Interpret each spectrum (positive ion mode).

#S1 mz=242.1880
225.1589 100 C12H21N2O2+ (NH3 lost)
242.1862 96 precursor
141.1022 13 C7H13N2O+
197.1638 12 C11H21N2O+ (CH3NO lost)
226.1635 10
113.1065 9 C6H13N2+
152.1421 6 C10H18N+ (C2H6N2O2 lost)
112.0756 5 C6H10NO+
113.0333 4 C4H5N2O2+
170.1029 4
169.0952 4
Best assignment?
Ion formula C12H24N3O2+; adduct and structure open. Estimated probability 0.96. Eluted at 46 s.

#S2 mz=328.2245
229.1541 100 C11H21N2O3+ (C5H9NO lost)
328.2218 72 precursor
143.1167 16 C7H15N2O+
169.1337 15 C9H17N2O+
197.1259 15 C10H17N2O2+
230.1569 13
235.0888 11
171.0739 10
169.0971 10 C8H13N2O2+
315.1656 7
268.1244 6
198.1281 6
155.0789 5
120.0779 5
147.0777 5 C5H11N2O3+
177.1015 5 C10H13N2O+
283.1381 5
168.0831 4
183.0751 4
226.1168 4
148.0643 4
171.1087 4
Identity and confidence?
C16H30N3O4+; most likely C16H29N3O4 as [M+H]+. No structure assigned. Estimated probability 0.93. Eluted at 170 s.
Structure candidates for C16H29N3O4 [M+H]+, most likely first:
29% CCC(C)C(NC(=O)C1CCCN1C(=O)C(N)C(C)C)C(=O)O
26% Diprotin B, CC(C)CC(NC(=O)C1CCCN1C(=O)C(N)C(C)C)C(=O)O
45% other

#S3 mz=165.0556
123.0448 100 C7H7O2+ (C2H2O lost)
147.0423 49 C9H7O2+ (H2O lost)
124.0482 27
119.0491 23 C8H7O+ (CH2O2 lost)
120.0523 21
146.0734 15
165.0578 15
148.0493 12
95.0495 11 C6H7O+ (C3H2O2 lost)
149.0463 11
135.0667 9
103.0532 8 C8H7+ (CH2O3 lost)
105.0401 8
96.0581 8
118.0669 7
122.0552 7
136.0492 7
91.0574 6
123.0886 6
121.0590 6
92.0572 6
109.0635 6 C7H9O+ (C2O2 lost)
What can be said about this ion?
Ion formula C9H9O3+; adduct and structure open. Estimated probability 0.99. Eluted at 23 s.

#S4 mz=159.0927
159.0913 100 precursor
117.0566 58
132.0810 50 C9H10N+ (HCN lost)
130.0643 40 C9H8N+ (CH3N lost)
142.0653 36 C10H8N+ (NH3 lost)
115.0529 22 C9H7+ (CH4N2 lost)
133.0837 16
128.0518 15
143.0731 14
140.0520 11
104.0532 9
118.0616 8
116.0485 8 C8H6N+ (C2H5N lost)
126.0003 8
156.0853 7
131.0563 7
135.0320 7
133.0643 7
111.0742 7
91.0536 6 C7H7+ (C3H4N2 lost)
131.0746 6
143.8961 6
What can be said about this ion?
C10H11N2+; most likely C10H10N2 as [M+H]+. No structure assigned. Estimated probability 0.92. Eluted at 64 s.
Structure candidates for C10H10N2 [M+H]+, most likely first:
39% 1,2,3,4-tetrahydropyrrolo[2,3-b]indole, c1ccc2c3c([nH]c2c1)NCC3
10% 3-(aziridin-2-yl)-1H-indole, c1ccc2c(C3CN3)c[nH]c2c1
6% 2-(1H-indol-3-yl)ethanimine, N=CCc1c[nH]c2ccccc12
45% other

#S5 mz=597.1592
136.0616 100
268.1042 76
462.0999 52
597.1537 34 precursor
330.0568 34
97.0289 25 C5H5O2+
269.1060 15
250.0902 15
137.0600 13
120.0810 8 C8H10N+
270.1100 8
189.0860 7
354.1477 7
143.1172 6 C7H15N2O+
348.0713 6
171.0746 6
271.1571 6
430.1844 6
309.0356 6
329.0983 6
140.0664 6
244.1310 6
Identity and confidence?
C20H26N10O10P+; most likely C20H25N10O10P as [M+H]+. No structure assigned. Class: Purine nucleotides. Estimated probability 0.94. Eluted at 39 s.
Structure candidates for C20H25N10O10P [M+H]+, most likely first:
46% Nc1ncnc2c1ncn2C1OC(COP(=O)(O)OC2C(CO)OC(n3cnc4c(N)ncnc43)C2O)C(O)C1O
18% Nc1ncnc2c1ncn2C1OC(COP(=O)(O)OC2C(O)C(CO)OC2n2cnc3c(N)ncnc32)C(O)C1O
3% Nc1ncnc2c1ncn2C1OC(COP(=O)(O)OCC2OC(n3cnc4c(N)ncnc43)C(O)C2O)C(O)C1O
3% Nc1ncnc2c1ncn2C1OC(CO)C(OP(=O)(O)OC2C(CO)OC(n3cnc4c(N)ncnc43)C2O)C1O
30% other

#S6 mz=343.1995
187.1066 100 C8H15N2O3+
343.1970 38 precursor
244.1270 29 C10H18N3O4+ (C5H9NO lost)
127.0857 20 C6H11N2O+
155.0798 14 C7H11N2O2+
188.1099 8
227.1019 8 C10H15N2O4+
245.1278 6
326.1729 5 C15H24N3O5+ (NH3 lost)
166.0867 5 C9H12NO2+
325.1840 5 C15H25N4O4+ (H2O lost)
209.0919 4
185.1636 4
120.0828 4
181.0974 4
213.1538 3
143.1203 3
What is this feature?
C15H27N4O5+; most likely C15H26N4O5 as [M+H]+. No structure assigned. Estimated probability 0.94. Eluted at 37 s.
Structure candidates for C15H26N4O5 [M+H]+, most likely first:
22% CC(NC(=O)C1CCCN1C(=O)CNC(=O)C(N)C(C)C)C(=O)O (in silico)
78% other

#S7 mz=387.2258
187.1078 100 C8H15N2O3+
173.1270 19 C8H17N2O2+
166.0847 12
188.1089 11
243.1351 4
296.0748 4
120.0816 4
387.2207 4 precursor
385.1985 3
201.1262 3
Which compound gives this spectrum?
C17H31N4O6+; most likely C17H30N4O6 as [M+H]+. No structure assigned. Estimated probability 0.91. Eluted at 38 s.
Structure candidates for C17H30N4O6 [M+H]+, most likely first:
8% CC(C)C(NC(=O)C(N)C(C)O)C(=O)N1CCCC1C(=O)N(C)CC(=O)O
5% CCC(C)C(NC(=O)C(N)CO)C(=O)N1CCCC1C(=O)NC(C)C(=O)O (in silico)
5% CC(C)CC(NC(=O)C(N)CO)C(=O)N1CCCC1C(=O)NC(C)C(=O)O (in silico)
4% CC(NC(=O)C1CCCN1C(=O)C(NC(=O)C(N)C(C)O)C(C)C)C(=O)O (in silico)
78% other

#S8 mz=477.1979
477.1947 100 precursor
378.1258 15
263.0607 10
215.1375 9
281.0703 8
235.0673 8
237.1209 7
475.2216 4
379.1258 4
138.0540 3
333.1582 3
127.0839 3 C4H12N2NaO+
153.0716 3
360.1220 2 C17H18N3O6+
169.1296 2 C7H18N2NaO+
304.1169 2
431.2198 2
455.2040 2
171.0780 2
189.0843 2
255.1442 2
147.1106 2 C6H15N2O2+
Identity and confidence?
C20H30N4NaO8+; most likely C20H30N4O8 as [M+Na]+. No structure assigned. Class: Polypeptides. Another ion of the same compound would help confirm this. Estimated probability 0.92. Eluted at 155 s.

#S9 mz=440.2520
440.2494 100 precursor
229.1538 84 C11H21N2O3+
212.1026 48 C9H14N3O3+
309.1436 24 C15H21N2O5+
239.1429 16 C17H19O+
167.0818 14 C8H11N2O2+
343.1991 10 C15H27N4O5+ (C5H7NO lost)
230.1590 9
184.1071 9 C8H14N3O2+
169.1316 7
390.2054 6
337.1892 6
264.1309 6
430.1832 6
125.0691 5
353.1435 5 C15H21N4O6+ (C5H13N lost)
438.1710 5
187.1054 5
197.0805 4
195.0754 4 C9H11N2O3+
292.1234 4 C9H18N5O6+
431.1575 4
Identity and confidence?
C20H34N5O6+; most likely C20H33N5O6 as [M+H]+. No structure assigned. Estimated probability 0.93. Eluted at 134 s.

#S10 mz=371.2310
215.1380 100 C10H19N2O3+
371.2280 56 precursor
272.1586 36 C12H22N3O4+ (C5H9NO lost)
155.0812 17 C7H11N2O2+
127.0862 13 C6H11N2O+
129.1012 12 C6H13N2O+
216.1405 7
254.1488 6 C12H20N3O3+
240.1328 6 C11H18N3O3+
273.1611 6
197.0891 5 C4H13N4O5+
258.1428 5 C11H20N3O4+
353.2175 4 C17H29N4O4+ (H2O lost)
327.1154 4
175.1083 4 C7H15N2O3+
171.0763 4 C7H11N2O3+
128.0900 4
157.0992 4
156.0837 3
Identity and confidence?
C17H31N4O5+; most likely C17H30N4O5 as [M+H]+. No structure assigned. Estimated probability 0.95. Eluted at 124 s.
Structure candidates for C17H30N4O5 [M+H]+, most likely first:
22% CC(C)C(N)C(=O)NCC(=O)N1CCCC1C(=O)NC(C(=O)O)C(C)C (in silico)
78% other

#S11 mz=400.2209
244.1281 100 C10H18N3O4+
400.2163 97 precursor
301.1494 29 C12H21N4O5+ (C5H9NO lost)
155.0815 28 C7H11N2O2+
127.0859 22 C6H11N2O+
325.1845 17 C15H25N4O4+ (C2H5NO2 lost)
254.1503 16 C12H20N3O3+
141.1026 13 C7H13N2O+
166.0839 12
169.0973 10 C8H13N2O2+
245.1299 9
398.2049 8
283.1357 8
226.1180 8 C10H16N3O3+
187.1045 6
326.1820 6 C14H24N5O4+ (C3H6O2 lost)
147.0748 5
297.1914 5 C14H25N4O3+
298.1988 5
167.0833 5 C13H11+
120.0787 5 C8H10N+
236.1055 5
Best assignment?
C17H30N5O6+; most likely C17H29N5O6 as [M+H]+. No structure assigned. Class: Polypeptides. Estimated probability 0.95. Eluted at 37 s.
Structure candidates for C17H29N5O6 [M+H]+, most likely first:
23% CC(NC(=O)C1CCCN1C(=O)CNC(=O)C(N)C(C)C)C(=O)NCC(=O)O (in silico)
77% other

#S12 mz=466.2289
466.2240 100
421.2072 24 C18H30N4NaO6+ (CH3NO lost)
170.0417 23
241.1133 22
464.7002 22
338.1690 21
237.1271 19
269.0899 19 C10H13N4O5+
455.7708 19
390.1923 17
338.0944 16 C12H17N3NaO7+
458.1873 16
290.1552 16
382.1671 16
308.0824 16 C11H15N3NaO6+
417.1221 16
243.0694 15
244.1236 15
257.0633 15
226.1208 15
328.1180 15
374.1484 15
Which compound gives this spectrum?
C19H33N5NaO7+; most likely C19H33N5O7 as [M+Na]+. No structure assigned. Another ion of the same compound would help confirm this. Estimated probability 0.93. Eluted at 99 s.

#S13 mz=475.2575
475.2547 100 precursor
279.1328 28 C14H19N2O4+
136.0754 22 C8H10NO+
360.1906 21 C19H26N3O4+
233.1274 19 C13H17N2O2+
376.1852 15 C19H26N3O5+ (C5H9NO lost)
197.1281 11 C10H17N2O2+
169.1337 10 C9H17N2O+
261.1239 8
116.0709 6 C5H10NO2+
270.1786 6 C13H24N3O3+
343.1566 4
234.1317 4
280.1348 4
473.6996 4
189.0812 3
215.1393 3 C10H19N2O3+
286.1463 3 C17H20NO3+
129.1001 3 C6H13N2O+
377.1883 3
214.1175 2 C9H16N3O3+
143.1192 2 C7H15N2O+
Annotation?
C24H35N4O6+; most likely C24H34N4O6 as [M+H]+. No structure assigned. Class: Polypeptides. Estimated probability 0.94. Eluted at 191 s.
Structure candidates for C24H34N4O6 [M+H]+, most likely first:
19% CC(C)C(N)C(=O)N1CCCC1C(=O)NC(Cc1ccc(O)cc1)C(=O)N1CCCC1C(=O)O (in silico)
81% other

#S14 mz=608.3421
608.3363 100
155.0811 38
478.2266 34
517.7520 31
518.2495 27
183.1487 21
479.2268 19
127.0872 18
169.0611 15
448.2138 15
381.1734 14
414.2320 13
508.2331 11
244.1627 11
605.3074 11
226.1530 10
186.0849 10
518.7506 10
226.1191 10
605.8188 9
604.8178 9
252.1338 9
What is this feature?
Unknown. Eluted at 191 s.

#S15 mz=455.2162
215.1384 100 C10H19N2O3+
455.2135 23 precursor
216.1406 14
338.1356 10 C15H20N3O6+
286.1391 8 C12H20N3O5+
189.0849 6 C7H13N2O4+
167.0800 5 C8H11N2O2+
241.0827 5
169.1319 4
437.2015 4
155.0822 3
143.0820 3
Best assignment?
C20H31N4O8+; most likely C20H30N4O8 as [M+H]+. No structure assigned. Class: Polypeptides. Estimated probability 0.92. Eluted at 155 s.
Structure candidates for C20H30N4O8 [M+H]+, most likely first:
22% CC(C)C(NC(=O)C1CCCN1C(=O)C(CCC(=O)O)NC(=O)C1CCC(=O)N1)C(=O)O (in silico)
78% other

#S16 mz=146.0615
118.0645 100 C8H8N+ (CO lost)
144.0805 91
146.0595 50 precursor
117.0574 41
143.0716 21
119.0667 15
144.0480 14
115.0546 11
91.0548 10 C7H7+ (C2HNO lost)
112.0292 10
113.0313 9
92.0610 8
129.0568 8
103.0552 8 C8H7+ (HNCO lost)
142.0686 7
104.0086 7
128.0506 7 C9H6N+ (H2O lost)
129.0771 6
116.0586 6
127.0569 6
131.0495 6
141.0527 6
Which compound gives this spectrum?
Ion formula C9H8NO+; adduct and structure open. Estimated probability 0.97. Eluted at 63 s.

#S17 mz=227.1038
209.0912 100 C10H13N2O3+ (H2O lost)
181.0973 44 C9H13N2O2+ (CH2O2 lost)
227.1030 37 precursor
116.0710 15 C5H10NO2+
125.0702 10 C6H9N2O+
182.0981 9
209.1225 7
210.0956 7
211.1053 6
145.9565 6
104.0674 5
117.0699 5 C9H9+
165.9763 5
133.0114 5
110.0717 5
153.1028 5 C8H13N2O+ (C2H2O3 lost)
179.0516 5
102.0540 5 C4H8NO2+
136.0604 5 C4H10NO4+ (C6H5N lost)
215.0816 4
183.1171 4
114.0661 4
What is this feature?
Ion formula C10H15N2O4+; adduct and structure open. Estimated probability 1.00. Eluted at 42 s.

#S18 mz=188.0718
146.0596 100 C9H8NO+ (C2H2O lost)
118.0648 48 C8H8N+ (C3H2O2 lost)
115.0534 35 C9H7+ (C2H3NO2 lost)
188.0691 28 precursor
143.0720 27
117.0583 24
145.0840 13
128.0534 13
147.0595 12
174.9029 11
163.9416 11
144.0778 10
142.0659 10 C10H8N+ (CH2O2 lost)
116.0685 9
125.0080 9
168.0466 8
121.0764 8
159.9704 7
131.0015 7
141.9806 7
127.0321 7
130.0592 7
What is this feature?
Ion formula C11H10NO2+; adduct and structure open. Estimated probability 1.00. Eluted at 72 s.

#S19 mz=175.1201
175.1189 100 precursor
130.0971 25 C5H12N3O+ (CH3NO lost)
158.0923 20 C6H12N3O2+ (NH3 lost)
116.0706 14 C5H10NO2+ (CH5N3 lost)
157.1090 4 C6H13N4O+ (H2O lost)
112.0852 3 C5H10N3+ (CH5NO2 lost)
159.0943 3
114.1011 3 C5H12N3+ (CH3NO2 lost)
113.0727 3
106.9520 2
108.0373 2
150.0655 2
117.0739 2
95.0602 2 C5H7N2+ (CH8N2O2 lost)
96.0817 1
134.0996 1
158.1561 1
131.0971 1
110.0720 1 C5H8N3+ (CH7NO2 lost)
105.0587 1
159.0783 1
156.1502 1
What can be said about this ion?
Ion formula C6H15N4O2+; adduct and structure open. Estimated probability 1.00. Eluted at 15 s.

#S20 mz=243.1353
197.1283 100 C10H17N2O2+ (CH2O2 lost)
132.1021 57 C6H14NO2+
243.1343 40 precursor
198.1308 8
225.1230 7 C11H17N2O3+ (H2O lost)
129.0644 5 C5H9N2O2+
241.1025 4
141.0650 4 C6H9N2O2+
Annotation?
Ion formula C11H19N2O4+; adduct and structure open. Estimated probability 1.00. Eluted at 175 s.
Structure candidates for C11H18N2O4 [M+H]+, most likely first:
26% Pyroglutamylleucine, CC(C)CC(NC(=O)C1CCC(=O)N1)C(=O)O
74% other

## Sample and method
Source: Streptococcus pneumoniae
Instrument: maXis
Material: biofilm extract
Dataset: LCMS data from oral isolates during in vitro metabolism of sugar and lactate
Keywords: oral bacteria
